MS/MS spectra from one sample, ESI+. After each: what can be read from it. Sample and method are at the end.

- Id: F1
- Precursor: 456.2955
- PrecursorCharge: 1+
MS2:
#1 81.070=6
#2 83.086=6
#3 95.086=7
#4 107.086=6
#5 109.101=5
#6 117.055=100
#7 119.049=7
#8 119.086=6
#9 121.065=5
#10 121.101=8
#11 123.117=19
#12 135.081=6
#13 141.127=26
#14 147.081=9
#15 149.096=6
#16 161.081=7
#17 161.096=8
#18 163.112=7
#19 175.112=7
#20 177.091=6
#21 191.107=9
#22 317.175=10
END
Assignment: C24H42NO7+; most likely C24H38O7 as [M+NH4]+. No structure assigned. Retention time: 10.3 min.
Annotated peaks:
  191.107 = C12H15O2+
  177.091 = C11H13O2+
  175.112 = C12H15O+
  163.112 = C11H15O+
  161.096 = C11H13O+
  161.081 = C7H13O4+
  149.096 = C10H13O+
  147.081 = C10H11O+
  141.127 = C9H17O+
  135.081 = C9H11O+
  123.117 = C9H15+
  121.101 = C9H13+
  121.065 = C8H9O+
  119.086 = C9H11+
  119.049 = C8H7O+
  117.055 = C5H9O3+
  109.101 = C8H13+
  107.086 = C8H11+
  95.086 = C7H11+
  83.086 = C6H11+
  81.070 = C6H9+

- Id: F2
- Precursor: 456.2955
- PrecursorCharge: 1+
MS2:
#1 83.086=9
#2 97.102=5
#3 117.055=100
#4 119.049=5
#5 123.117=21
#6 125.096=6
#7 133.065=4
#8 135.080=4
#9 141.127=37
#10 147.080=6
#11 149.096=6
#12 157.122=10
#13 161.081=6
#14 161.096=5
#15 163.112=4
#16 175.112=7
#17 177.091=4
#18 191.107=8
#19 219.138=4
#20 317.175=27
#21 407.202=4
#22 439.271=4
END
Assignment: C24H42NO7+; most likely C24H38O7 as [M+NH4]+. No structure assigned. Retention time: 10.2 min.
Annotated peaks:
  219.138 = C14H19O2+
  191.107 = C12H15O2+
  175.112 = C12H15O+
  163.112 = C11H15O+
  161.096 = C11H13O+
  161.081 = C7H13O4+
  157.122 = C9H17O2+
  149.096 = C10H13O+
  147.080 = C10H11O+
  141.127 = C9H17O+
  135.080 = C9H11O+
  125.096 = C8H13O+
  123.117 = C9H15+
  119.049 = C8H7O+
  117.055 = C5H9O3+
  97.102 = C7H13+
  83.086 = C6H11+

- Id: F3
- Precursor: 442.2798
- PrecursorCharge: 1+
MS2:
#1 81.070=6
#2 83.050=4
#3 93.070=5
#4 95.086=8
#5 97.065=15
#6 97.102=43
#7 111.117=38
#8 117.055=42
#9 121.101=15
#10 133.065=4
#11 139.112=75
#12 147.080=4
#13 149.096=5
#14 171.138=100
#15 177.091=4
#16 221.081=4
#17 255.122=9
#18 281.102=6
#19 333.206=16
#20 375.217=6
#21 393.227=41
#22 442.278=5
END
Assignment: C23H40NO7+; most likely C23H36O7 as [M+NH4]+. No structure assigned. Retention time: 10.3 min.
Annotated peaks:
  442.278 = C23H40NO7+ (precursor)
  393.227 = C22H33O6+ (CH7NO lost)
  375.217 = C22H31O5+ (CH9NO2 lost)
  333.206 = C20H29O4+ (C3H11NO3 lost)
  221.081 = C12H13O4+
  177.091 = C11H13O2+
  171.138 = C10H19O2+
  149.096 = C10H13O+
  139.112 = C9H15O+
  121.101 = C9H13+
  117.055 = C5H9O3+
  111.117 = C8H15+
  97.102 = C7H13+
  97.065 = C6H9O+
  95.086 = C7H11+
  93.070 = C7H9+
  83.050 = C5H7O+
  81.070 = C6H9+

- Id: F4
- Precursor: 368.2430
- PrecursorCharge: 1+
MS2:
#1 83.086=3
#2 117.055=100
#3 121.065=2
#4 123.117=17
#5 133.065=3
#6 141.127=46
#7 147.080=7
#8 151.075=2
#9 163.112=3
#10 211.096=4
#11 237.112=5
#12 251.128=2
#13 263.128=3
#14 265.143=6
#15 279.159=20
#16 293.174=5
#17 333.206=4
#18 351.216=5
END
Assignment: C20H34NO5+; most likely C20H30O5 as [M+NH4]+. No structure assigned. Retention time: 10.1 min.
Annotated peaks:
  351.216 = C20H31O5+ (NH3 lost)
  293.174 = C17H25O4+ (C3H9NO lost)
  279.159 = C16H23O4+ (C4H11NO lost)
  265.143 = C15H21O4+ (C5H13NO lost)
  237.112 = C13H17O4+ (C7H17NO lost)
  147.080 = C10H11O+
  141.127 = C9H17O+
  123.117 = C9H15+
  117.055 = C5H9O3+

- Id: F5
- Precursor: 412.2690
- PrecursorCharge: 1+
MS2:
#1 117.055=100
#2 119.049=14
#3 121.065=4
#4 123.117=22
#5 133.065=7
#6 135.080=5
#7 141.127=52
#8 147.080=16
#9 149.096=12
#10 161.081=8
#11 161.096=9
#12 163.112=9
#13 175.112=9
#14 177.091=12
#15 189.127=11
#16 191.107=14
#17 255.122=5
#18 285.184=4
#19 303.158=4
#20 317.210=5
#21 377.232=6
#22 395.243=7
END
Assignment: Ion formula C22H38NO6+; adduct and structure open. Retention time: 10.2 min.
Annotated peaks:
  395.243 = C22H35O6+ (NH3 lost)
  377.232 = C22H33O5+ (H2O + NH3 lost)
  255.122 = C13H19O5+ (C9H19NO lost)
  191.107 = C12H15O2+
  189.127 = C13H17O+
  177.091 = C11H13O2+
  175.112 = C12H15O+
  163.112 = C11H15O+
  161.096 = C11H13O+
  161.081 = C7H13O4+
  149.096 = C10H13O+
  147.080 = C10H11O+
  141.127 = C9H17O+
  135.080 = C9H11O+
  133.065 = C9H9O+
  123.117 = C9H15+
  121.065 = C8H9O+
  119.049 = C8H7O+
  117.055 = C5H9O3+

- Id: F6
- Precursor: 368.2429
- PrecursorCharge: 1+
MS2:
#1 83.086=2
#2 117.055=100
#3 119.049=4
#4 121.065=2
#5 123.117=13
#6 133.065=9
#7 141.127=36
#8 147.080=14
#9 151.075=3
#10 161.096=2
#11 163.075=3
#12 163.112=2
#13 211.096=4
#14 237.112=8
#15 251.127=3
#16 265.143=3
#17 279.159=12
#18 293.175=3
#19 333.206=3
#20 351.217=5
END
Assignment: C20H34NO5+; most likely C20H30O5 as [M+NH4]+. No structure assigned. Retention time: 10.2 min.
Annotated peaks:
  351.217 = C20H31O5+ (NH3 lost)
  279.159 = C16H23O4+ (C4H11NO lost)
  237.112 = C13H17O4+ (C7H17NO lost)
  211.096 = C11H15O4+ (C9H19NO lost)
  147.080 = C10H11O+
  141.127 = C9H17O+
  133.065 = C9H9O+
  123.117 = C9H15+
  117.055 = C5H9O3+

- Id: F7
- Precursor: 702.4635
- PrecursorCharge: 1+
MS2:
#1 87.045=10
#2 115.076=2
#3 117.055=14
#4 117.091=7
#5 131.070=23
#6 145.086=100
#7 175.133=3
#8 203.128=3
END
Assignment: C33H68NO14+; most likely C33H64O14 as [M+NH4]+. No structure assigned. Retention time: 10.1 min.
Annotated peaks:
  145.086 = C7H13O3+
  131.070 = C6H11O3+
  117.091 = C6H13O2+
  117.055 = C5H9O3+
  87.045 = C4H7O2+

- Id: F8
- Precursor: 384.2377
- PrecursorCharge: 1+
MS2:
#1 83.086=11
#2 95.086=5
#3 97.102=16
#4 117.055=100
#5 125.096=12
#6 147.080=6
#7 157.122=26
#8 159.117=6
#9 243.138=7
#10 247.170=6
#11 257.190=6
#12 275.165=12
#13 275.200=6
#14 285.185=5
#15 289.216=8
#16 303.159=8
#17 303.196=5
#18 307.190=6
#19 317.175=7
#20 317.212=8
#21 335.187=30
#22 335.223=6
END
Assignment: C20H34NO6+; most likely C20H30O6 as [M+NH4]+. No structure assigned. Retention time: 10.3 min.
Annotated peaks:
  317.175 = C19H25O4+ (CH9NO2 lost)
  303.196 = C19H27O3+ (CH7NO3 lost)
  303.159 = C18H23O4+ (C2H11NO2 lost)
  289.216 = C19H29O2+ (CH5NO4 lost)
  285.185 = C19H25O2+ (CH9NO4 lost)
  275.200 = C18H27O2+ (C2H7NO4 lost)
  275.165 = C17H23O3+ (C3H11NO3 lost)
  257.190 = C18H25O+ (C2H9NO5 lost)
  247.170 = C16H23O2+ (C4H11NO4 lost)
  159.117 = C12H15+
  157.122 = C9H17O2+
  147.080 = C10H11O+
  125.096 = C8H13O+
  117.055 = C5H9O3+
  97.102 = C7H13+
  95.086 = C7H11+
  83.086 = C6H11+

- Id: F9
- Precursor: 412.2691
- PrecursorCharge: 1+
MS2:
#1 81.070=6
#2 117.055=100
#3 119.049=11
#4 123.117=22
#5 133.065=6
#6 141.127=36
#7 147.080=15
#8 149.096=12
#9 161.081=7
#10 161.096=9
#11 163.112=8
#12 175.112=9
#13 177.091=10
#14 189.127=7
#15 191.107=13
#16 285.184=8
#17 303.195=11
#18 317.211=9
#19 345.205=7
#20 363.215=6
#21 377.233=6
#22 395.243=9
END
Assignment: C22H38NO6+; most likely C22H34O6 as [M+NH4]+. No structure assigned. Retention time: 10.3 min.
Annotated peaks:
  395.243 = C22H35O6+ (NH3 lost)
  377.233 = C22H33O5+ (H2O + NH3 lost)
  317.211 = C20H29O3+ (C2H9NO3 lost)
  303.195 = C19H27O3+ (C3H11NO3 lost)
  285.184 = C19H25O2+ (C3H13NO4 lost)
  191.107 = C12H15O2+
  189.127 = C13H17O+
  177.091 = C11H13O2+
  175.112 = C12H15O+
  163.112 = C11H15O+
  161.096 = C11H13O+
  161.081 = C7H13O4+
  149.096 = C10H13O+
  147.080 = C10H11O+
  141.127 = C9H17O+
  133.065 = C9H9O+
  123.117 = C9H15+
  119.049 = C8H7O+
  117.055 = C5H9O3+
  81.070 = C6H9+

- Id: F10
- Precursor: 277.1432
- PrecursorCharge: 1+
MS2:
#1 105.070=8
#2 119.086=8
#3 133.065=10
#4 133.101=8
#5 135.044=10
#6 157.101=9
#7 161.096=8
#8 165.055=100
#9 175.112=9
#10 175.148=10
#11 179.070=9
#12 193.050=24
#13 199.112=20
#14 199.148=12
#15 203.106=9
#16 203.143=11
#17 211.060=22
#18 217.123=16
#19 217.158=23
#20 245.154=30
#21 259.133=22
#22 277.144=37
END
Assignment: Ion formula C16H21O4+; adduct and structure open. Retention time: 10.2 min.
Annotated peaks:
  277.144 = C16H21O4+ (precursor)
  259.133 = C16H19O3+ (H2O lost)
  217.123 = C14H17O2+ (C2H4O2 lost)
  203.143 = C14H19O+ (C2H2O3 lost)
  203.106 = C13H15O2+ (C3H6O2 lost)
  199.148 = C15H19+ (CH2O4 lost)
  199.112 = C14H15O+ (C2H6O3 lost)
  193.050 = C10H9O4+ (C6H12 lost)
  179.070 = C10H11O3+ (C6H10O lost)
  175.148 = C13H19+ (C3H2O4 lost)
  175.112 = C12H15O+ (C4H6O3 lost)
  165.055 = C9H9O3+ (C7H12O lost)
  161.096 = C11H13O+ (C5H8O3 lost)
  157.101 = C12H13+ (C4H8O4 lost)
  135.044 = C8H7O2+ (C8H14O2 lost)
  133.101 = C10H13+ (C6H8O4 lost)
  133.065 = C9H9O+ (C7H12O3 lost)
  119.086 = C9H11+ (C7H10O4 lost)
  105.070 = C8H9+ (C8H12O4 lost)

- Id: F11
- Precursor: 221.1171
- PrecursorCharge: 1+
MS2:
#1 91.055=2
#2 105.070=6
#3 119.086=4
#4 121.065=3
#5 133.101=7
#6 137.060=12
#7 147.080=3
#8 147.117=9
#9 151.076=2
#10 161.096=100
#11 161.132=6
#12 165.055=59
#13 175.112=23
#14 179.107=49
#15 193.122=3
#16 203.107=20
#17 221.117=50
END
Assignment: Ion formula C13H17O3+; adduct and structure open. Retention time: 10.3 min.
Annotated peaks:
  221.117 = C13H17O3+ (precursor)
  203.107 = C13H15O2+ (H2O lost)
  179.107 = C11H15O2+ (C2H2O lost)
  175.112 = C12H15O+ (CH2O2 lost)
  165.055 = C9H9O3+ (C4H8 lost)
  161.096 = C11H13O+ (C2H4O2 lost)
  147.117 = C11H15+ (C2H2O3 lost)
  137.060 = C8H9O2+ (C5H8O lost)
  133.101 = C10H13+ (C3H4O3 lost)
  119.086 = C9H11+ (C4H6O3 lost)
  105.070 = C8H9+ (C5H8O3 lost)

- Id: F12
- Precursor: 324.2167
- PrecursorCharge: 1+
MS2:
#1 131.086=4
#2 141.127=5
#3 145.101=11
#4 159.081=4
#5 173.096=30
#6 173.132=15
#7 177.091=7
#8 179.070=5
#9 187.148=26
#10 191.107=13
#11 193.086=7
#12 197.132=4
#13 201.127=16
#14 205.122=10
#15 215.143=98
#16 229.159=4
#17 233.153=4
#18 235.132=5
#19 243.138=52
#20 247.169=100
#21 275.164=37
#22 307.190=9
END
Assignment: Ion formula C18H30NO4+; adduct and structure open. Retention time: 10.3 min.
Annotated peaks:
  307.190 = C18H27O4+ (NH3 lost)
  275.164 = C17H23O3+ (CH7NO lost)
  247.169 = C16H23O2+ (C2H7NO2 lost)
  243.138 = C16H19O2+ (C2H11NO2 lost)
  235.132 = C14H19O3+ (C4H11NO lost)
  233.153 = C15H21O2+ (C3H9NO2 lost)
  215.143 = C15H19O+ (C3H11NO3 lost)
  205.122 = C13H17O2+ (C5H13NO2 lost)
  193.086 = C11H13O3+ (C7H17NO lost)
  191.107 = C12H15O2+ (C6H15NO2 lost)
  187.148 = C14H19+ (C4H11NO4 lost)
  179.070 = C10H11O3+ (C8H19NO lost)
  177.091 = C11H13O2+ (C7H17NO2 lost)
  173.132 = C13H17+ (C5H13NO4 lost)
  173.096 = C12H13O+ (C6H17NO3 lost)
  145.101 = C11H13+ (C7H17NO4 lost)
  141.127 = C9H17O+ (C9H13NO3 lost)

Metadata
Source given for the study: environmental samples
Instrument: Q Exactive
Preparation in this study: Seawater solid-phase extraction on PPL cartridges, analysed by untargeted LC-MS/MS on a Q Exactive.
Material: coastal sea water DOM
Extract: PPL solid-phase extraction
Project: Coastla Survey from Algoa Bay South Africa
